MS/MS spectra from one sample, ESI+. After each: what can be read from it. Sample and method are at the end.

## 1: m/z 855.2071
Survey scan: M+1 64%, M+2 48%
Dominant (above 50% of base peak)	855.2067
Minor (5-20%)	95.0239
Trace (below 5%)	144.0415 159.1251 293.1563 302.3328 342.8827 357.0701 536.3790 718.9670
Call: Unassigned. RT = 695 s Collision energy 35.

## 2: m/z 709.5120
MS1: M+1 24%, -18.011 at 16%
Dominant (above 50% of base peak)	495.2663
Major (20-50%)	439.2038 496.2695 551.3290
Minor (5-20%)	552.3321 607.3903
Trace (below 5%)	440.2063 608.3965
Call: Unknown. RT = 736 s Collision energy 35.

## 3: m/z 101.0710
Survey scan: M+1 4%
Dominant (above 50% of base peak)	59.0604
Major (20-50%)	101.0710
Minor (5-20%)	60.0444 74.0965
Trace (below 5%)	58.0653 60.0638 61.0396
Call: Likely formula C4H8N2O ([M+H]+, ion C4H9N2O+). RT = 775 s Collision energy 35.
Annotated peaks: 101.0710 C4H9N2O+ (precursor) | 60.0444 C2H6NO+ (C2H3N lost) | 59.0604 C2H7N2+ (C2H2O lost)
Ranked candidates for C4H8N2O [M+H]+: N-(1-aminoethenyl)acetamide, C=C(N)NC(C)=O 19% | N-(methyliminomethyl)acetamide, CN=CNC(C)=O 7% | other 74%

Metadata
Acquired on: Thermo Orbitrap Exploris 480
Preparation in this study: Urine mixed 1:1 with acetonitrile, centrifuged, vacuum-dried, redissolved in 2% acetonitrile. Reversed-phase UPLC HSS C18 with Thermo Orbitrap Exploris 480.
Run details: run type: pooled QC; material: Urine; sample source: Solvent Mixture
Dataset: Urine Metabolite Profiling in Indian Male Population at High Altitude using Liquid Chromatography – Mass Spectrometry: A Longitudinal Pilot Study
